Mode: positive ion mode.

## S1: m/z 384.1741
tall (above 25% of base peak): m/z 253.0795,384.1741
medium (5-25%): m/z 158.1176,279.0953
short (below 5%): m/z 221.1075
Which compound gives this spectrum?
[M+H]+ of C21H25N3O2S: Quetiapine, OCCOCCN1CCN(C2=Nc3ccccc3Sc3ccccc32)CC1. Class: Benzothiazepines. Eluted at 228 s.
Chance of each structure for C21H25N3O2S [M+H]+: Quetiapine, OCCOCCN1CCN(C2=Nc3ccccc3Sc3ccccc32)CC1, p=0.93 | other, p=0.07
Annotated peaks: 158.1176: C8H16NO2+ | 253.0795: C15H13N2S+ | 279.0953: C17H15N2S+ | 384.1741: precursor

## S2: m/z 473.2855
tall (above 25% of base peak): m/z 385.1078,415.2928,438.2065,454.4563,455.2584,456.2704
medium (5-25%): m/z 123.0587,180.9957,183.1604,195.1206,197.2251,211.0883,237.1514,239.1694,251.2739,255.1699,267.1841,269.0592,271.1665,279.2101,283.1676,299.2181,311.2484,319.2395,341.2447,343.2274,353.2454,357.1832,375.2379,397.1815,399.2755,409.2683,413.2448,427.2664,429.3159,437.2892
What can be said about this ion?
No annotation. Eluted at 88 s.

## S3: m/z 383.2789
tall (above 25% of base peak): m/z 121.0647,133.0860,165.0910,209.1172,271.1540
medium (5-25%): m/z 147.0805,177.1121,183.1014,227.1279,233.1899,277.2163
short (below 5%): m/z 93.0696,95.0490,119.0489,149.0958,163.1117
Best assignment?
Ion formula C22H39O5+; adduct and structure open. Class: Benzene and substituted derivatives. Eluted at 379 s.
Annotated peaks: 93.0696: C7H9+ | 121.0647: C8H9O+ | 147.0805: C10H11O+ | 165.0910: C10H13O2+ | 183.1014: C10H15O3+ | 209.1172: C12H17O3+ | 227.1279: C12H19O4+ | 233.1899: C16H25O+ | 271.1540: C14H23O5+ | 277.2163: C18H29O2+

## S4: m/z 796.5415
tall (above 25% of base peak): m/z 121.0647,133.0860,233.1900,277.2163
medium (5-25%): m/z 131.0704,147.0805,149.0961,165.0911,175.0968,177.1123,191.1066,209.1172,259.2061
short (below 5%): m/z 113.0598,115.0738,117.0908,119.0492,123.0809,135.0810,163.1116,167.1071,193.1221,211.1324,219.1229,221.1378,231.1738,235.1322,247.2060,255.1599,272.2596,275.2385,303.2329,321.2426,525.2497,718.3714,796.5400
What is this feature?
Likely formula C40H74O14 ([M+NH4]+, ion C40H78NO14+). Eluted at 336 s.
Chance of each structure for C40H74O14 [M+NH4]+: Triton X-100.13, CC(C)(C)CC(C)(C)c1ccc(OCCOCCOCCOCCOCCOCCOCCOCCOCCOCCOCCOCCOCCO)cc1, p=0.46 | CCCCCCCCc1ccc(OCCOCCOCCOCCOCCOCCOCCOCCOCCOCCOCCOCCOCCO)cc1, p=0.13 | other, p=0.41
Annotated peaks: 121.0647: C8H9O+ | 131.0704: C6H11O3+ | 133.0860: C6H13O3+ | 147.0805: C10H11O+ | 149.0961: C10H13O+ | 165.0911: C10H13O2+ | 167.1071: C10H15O2+ | 175.0968: C8H15O4+ | 177.1123: C8H17O4+ | 191.1066: C12H15O2+ | 193.1221: C12H17O2+ | 209.1172: C12H17O3+ | 233.1900: C16H25O+ | 259.2061: C18H27O+ | 277.2163: C18H29O2+ | 796.5400: precursor

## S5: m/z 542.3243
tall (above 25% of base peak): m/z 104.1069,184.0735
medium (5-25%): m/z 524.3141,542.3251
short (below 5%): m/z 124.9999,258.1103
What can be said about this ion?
LPC 20:5, C28H48NO7P, [M+H]+; lysophosphatidylcholine by its class-specific fragments. Eluted at 357 s.
Annotated peaks: 104.1069: C5H14NO+ | 184.0735: C5H15NO4P+ | 524.3141: C28H47NO6P+ | 542.3251: precursor

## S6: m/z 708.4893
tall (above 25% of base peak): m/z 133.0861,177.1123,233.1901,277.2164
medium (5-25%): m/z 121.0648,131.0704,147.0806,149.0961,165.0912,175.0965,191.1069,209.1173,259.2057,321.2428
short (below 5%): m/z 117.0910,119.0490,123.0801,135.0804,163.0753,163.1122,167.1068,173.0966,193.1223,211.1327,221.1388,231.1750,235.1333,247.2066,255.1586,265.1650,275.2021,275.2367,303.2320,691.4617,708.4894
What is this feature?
Likely formula C36H66O12 ([M+NH4]+, ion C36H70NO12+). Eluted at 343 s.
Chance of each structure for C36H66O12 [M+NH4]+: Octoxynol-11, CC(C)(C)CC(C)(C)c1ccc(OCCOCCOCCOCCOCCOCCOCCOCCOCCOCCOCCO)cc1, p=0.44 | CCCCCCCCc1ccc(OCCOCCOCCOCCOCCOCCOCCOCCOCCOCCOCCO)cc1, p=0.20 | other, p=0.36
Annotated peaks: 121.0648: C8H9O+ | 131.0704: C6H11O3+ | 133.0861: C6H13O3+ | 147.0806: C10H11O+ | 149.0961: C10H13O+ | 165.0912: C10H13O2+ | 175.0965: C8H15O4+ | 177.1123: C8H17O4+ | 191.1069: C12H15O2+ | 209.1173: C12H17O3+ | 233.1901: C16H25O+ | 259.2057: C18H27O+ | 275.2367: C19H31O+ | 277.2164: C18H29O2+ | 321.2428: C20H33O3+ | 708.4894: precursor

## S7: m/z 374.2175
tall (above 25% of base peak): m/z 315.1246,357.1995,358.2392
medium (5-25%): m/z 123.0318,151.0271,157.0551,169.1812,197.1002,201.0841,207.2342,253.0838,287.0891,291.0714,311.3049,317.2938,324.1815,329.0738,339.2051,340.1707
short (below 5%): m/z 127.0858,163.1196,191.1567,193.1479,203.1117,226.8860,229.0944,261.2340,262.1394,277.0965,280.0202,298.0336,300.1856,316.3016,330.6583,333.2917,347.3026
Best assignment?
Unassigned. Eluted at 187 s.

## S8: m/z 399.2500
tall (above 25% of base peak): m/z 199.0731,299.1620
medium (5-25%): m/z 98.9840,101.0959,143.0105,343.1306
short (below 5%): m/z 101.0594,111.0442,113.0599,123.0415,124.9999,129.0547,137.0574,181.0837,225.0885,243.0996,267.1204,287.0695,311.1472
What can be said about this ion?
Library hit: Tri(butoxyethyl)phosphate; C18H39O7P; [M+H]+; C(COCCCC)OP(=O)(OCCOCCCC)OCCOCCCC. Isomers are not excluded. (Organic acids and derivatives > Organic phosphoric acids and derivatives). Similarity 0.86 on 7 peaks. Eluted at 327 s.
Annotated peaks: 98.9840: H4O4P+ | 101.0959: C6H13O+ (*CCOCCCC) | 124.9999: C2H6O4P+ | 143.0105: C2H8O5P+ | 199.0731: C6H16O5P+ | 225.0885: C8H18O5P+ | 243.0996: C8H20O6P+ | 299.1620: C12H28O6P+ (*OP(=O)(OCCOCCCC)OCCOCCCC)

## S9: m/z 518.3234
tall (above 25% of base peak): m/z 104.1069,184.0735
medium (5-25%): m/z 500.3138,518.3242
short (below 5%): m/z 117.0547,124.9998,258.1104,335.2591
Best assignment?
Fragments are those of a lysophosphatidylcholine. Mass fits LPC 18:3, C26H48NO7P, as [M+H]+. Double-bond position and branching are not determined. Eluted at 379 s.
Annotated peaks: 104.1069: C5H14NO+ | 184.0735: C5H15NO4P+ | 500.3138: C26H47NO6P+ | 518.3242: precursor

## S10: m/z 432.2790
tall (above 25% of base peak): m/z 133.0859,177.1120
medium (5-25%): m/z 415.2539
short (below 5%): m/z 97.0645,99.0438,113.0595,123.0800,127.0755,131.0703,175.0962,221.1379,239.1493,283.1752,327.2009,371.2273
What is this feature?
[M+NH4]+ of C18H38O10: Nonaethylene glycol, OCCOCCOCCOCCOCCOCCOCCOCCOCCO. Class: Organooxygen compounds. Eluted at 146 s.
Chance of each structure for C18H38O10 [M+NH4]+: Nonaethylene glycol, OCCOCCOCCOCCOCCOCCOCCOCCOCCO, p=0.92 | other, p=0.08
Annotated peaks: 133.0859: C6H13O3+ (*CCOCCOCCO) | 177.1120: C8H17O4+ (*CCOCCOCCOCCO) | 221.1379: C10H21O5+ (*CCOCCOCCOCCOCCO) | 415.2539: C18H39O10+

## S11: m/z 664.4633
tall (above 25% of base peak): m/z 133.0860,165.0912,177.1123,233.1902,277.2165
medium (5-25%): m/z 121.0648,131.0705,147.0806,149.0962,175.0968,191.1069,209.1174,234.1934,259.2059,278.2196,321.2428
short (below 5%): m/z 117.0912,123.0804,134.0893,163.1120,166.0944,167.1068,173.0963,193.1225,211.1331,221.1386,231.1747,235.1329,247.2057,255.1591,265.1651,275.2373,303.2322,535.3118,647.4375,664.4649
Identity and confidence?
Likely formula C34H62O11 ([M+NH4]+, ion C34H66NO11+). Class: Benzene and substituted derivatives. Eluted at 338 s.
Chance of each structure for C34H62O11 [M+NH4]+: Oxtoxynol-10, CC(C)(C)CC(C)(C)c1ccc(OCCOCCOCCOCCOCCOCCOCCOCCOCCOCCO)cc1, p=0.47 | CCCCCCCCc1ccc(OCCOCCOCCOCCOCCOCCOCCOCCOCCOCCO)cc1, p=0.09 | CCCCCC(C)(C)c1ccc(OCCOCCOCCOCCOCCOCCOCCOCCOCCOCCO)cc1, p=0.03 | other, p=0.41
Annotated peaks: 121.0648: C8H9O+ | 131.0705: C6H11O3+ | 133.0860: C6H13O3+ | 147.0806: C10H11O+ | 149.0962: C10H13O+ | 165.0912: C10H13O2+ | 167.1068: C10H15O2+ | 175.0968: C8H15O4+ | 177.1123: C8H17O4+ | 191.1069: C12H15O2+ | 209.1174: C12H17O3+ | 221.1386: C10H21O5+ | 233.1902: C16H25O+ | 259.2059: C18H27O+ | 277.2165: C18H29O2+ | 321.2428: C20H33O3+ | 664.4649: precursor

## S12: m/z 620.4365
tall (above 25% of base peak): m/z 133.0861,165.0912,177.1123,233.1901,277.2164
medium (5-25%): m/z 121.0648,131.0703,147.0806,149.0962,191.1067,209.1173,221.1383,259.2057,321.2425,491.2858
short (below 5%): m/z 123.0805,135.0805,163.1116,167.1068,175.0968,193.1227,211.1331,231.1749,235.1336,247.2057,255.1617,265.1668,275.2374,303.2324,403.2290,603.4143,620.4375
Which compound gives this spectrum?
Likely formula C32H58O10 ([M+NH4]+, ion C32H62NO10+). Class: Benzene and substituted derivatives. Eluted at 354 s.
Chance of each structure for C32H58O10 [M+NH4]+: Igepal CA, CC(C)(C)CC(C)(C)c1ccc(OCCOCCOCCOCCOCCOCCOCCOCCOCCO)cc1, p=0.44 | CCCCCCCCc1ccc(OCCOCCOCCOCCOCCOCCOCCOCCOCCO)cc1, p=0.14 | other, p=0.42
Annotated peaks: 121.0648: C8H9O+ | 131.0703: C6H11O3+ | 133.0861: C6H13O3+ | 147.0806: C10H11O+ | 149.0962: C10H13O+ | 165.0912: C10H13O2+ | 177.1123: C8H17O4+ | 191.1067: C12H15O2+ | 209.1173: C12H17O3+ | 221.1383: C10H21O5+ | 233.1901: C16H25O+ | 259.2057: C18H27O+ | 277.2164: C18H29O2+ | 321.2425: C20H33O3+ | 491.2858: C24H43O10+ | 620.4375: precursor

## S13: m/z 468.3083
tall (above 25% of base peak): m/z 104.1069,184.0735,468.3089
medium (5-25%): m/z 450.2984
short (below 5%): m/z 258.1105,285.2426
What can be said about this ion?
Level 3: LPC 14:0 | C22H46NO7P | [M+H]+. Eluted at 381 s.
Annotated peaks: 104.1069: C5H14NO+ | 184.0735: C5H15NO4P+ | 285.2426: C17H33O3+ | 450.2984: C22H45NO6P+ | 468.3089: precursor

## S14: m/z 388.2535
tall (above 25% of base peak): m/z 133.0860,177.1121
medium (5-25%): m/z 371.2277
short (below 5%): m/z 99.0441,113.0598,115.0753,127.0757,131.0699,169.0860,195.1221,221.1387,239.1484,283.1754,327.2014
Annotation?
[M+NH4]+ of C16H34O9: Octaethylene glycol, OCCOCCOCCOCCOCCOCCOCCOCCO. Class: Organooxygen compounds. Eluted at 147 s.
Chance of each structure for C16H34O9 [M+NH4]+: Octaethylene glycol, OCCOCCOCCOCCOCCOCCOCCOCCO, p=0.92 | other, p=0.08
Annotated peaks: 133.0860: C6H13O3+ (*CCOCCOCCO) | 177.1121: C8H17O4+ (*CCOCCOCCOCCO) | 327.2014: C14H31O8+ (*OCCOCCOCCOCCOCCOCCOCCO) | 371.2277: C16H35O9+

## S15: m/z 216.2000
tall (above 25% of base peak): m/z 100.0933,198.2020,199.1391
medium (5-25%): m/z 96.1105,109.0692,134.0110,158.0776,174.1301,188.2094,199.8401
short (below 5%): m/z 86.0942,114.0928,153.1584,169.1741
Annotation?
Unknown. Eluted at 199 s.

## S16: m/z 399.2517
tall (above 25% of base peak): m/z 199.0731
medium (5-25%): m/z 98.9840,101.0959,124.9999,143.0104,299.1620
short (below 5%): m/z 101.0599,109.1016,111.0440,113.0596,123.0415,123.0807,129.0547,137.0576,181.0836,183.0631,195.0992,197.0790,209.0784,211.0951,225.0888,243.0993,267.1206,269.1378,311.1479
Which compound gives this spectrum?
Tentative: Tri(butoxyethyl)phosphate (C18H39O7P, [M+H]+), CCCCOCCOP(=O)(OCCOCCCC)OCCOCCCC, or a close isomer. Belongs to Organic acids and derivatives > Organic phosphoric acids and derivatives. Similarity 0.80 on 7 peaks. Eluted at 289 s.
Annotated peaks: 98.9840: H4O4P+ | 101.0959: C6H13O+ | 124.9999: C2H6O4P+ | 143.0104: C2H8O5P+ | 199.0731: C6H16O5P+ | 225.0888: C8H18O5P+ | 243.0993: C8H20O6P+ | 299.1620: C12H28O6P+

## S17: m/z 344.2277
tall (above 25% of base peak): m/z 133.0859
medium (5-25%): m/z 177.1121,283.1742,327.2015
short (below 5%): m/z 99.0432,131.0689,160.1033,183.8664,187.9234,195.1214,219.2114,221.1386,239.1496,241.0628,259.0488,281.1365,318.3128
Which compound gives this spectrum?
[M+NH4]+ of C14H30O8: heptaethylene glycol, OCCOCCOCCOCCOCCOCCOCCO. Class: Organooxygen compounds. Eluted at 149 s.
Chance of each structure for C14H30O8 [M+NH4]+: heptaethylene glycol, OCCOCCOCCOCCOCCOCCOCCO, p=0.99 | other, p=0.01
Annotated peaks: 133.0859: C6H13O3+ (*CCOCCOCCO) | 177.1121: C8H17O4+ (*CCOCCOCCOCCO) | 283.1742: C12H27O7+ (*OCCOCCOCCOCCOCCOCCO) | 327.2015: C14H31O8+

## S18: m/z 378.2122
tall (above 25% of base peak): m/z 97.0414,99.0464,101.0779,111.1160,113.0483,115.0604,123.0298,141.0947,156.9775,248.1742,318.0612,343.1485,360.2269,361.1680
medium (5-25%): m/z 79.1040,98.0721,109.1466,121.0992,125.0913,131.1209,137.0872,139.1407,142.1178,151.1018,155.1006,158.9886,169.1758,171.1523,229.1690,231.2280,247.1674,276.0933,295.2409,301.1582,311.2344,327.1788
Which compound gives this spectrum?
No confident match or formula. Eluted at 223 s.

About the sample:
Instrument: LTQ Velos ETD
Method: LC-MS/MS lipidomics, positive mode
Run type: pooled QC
Project: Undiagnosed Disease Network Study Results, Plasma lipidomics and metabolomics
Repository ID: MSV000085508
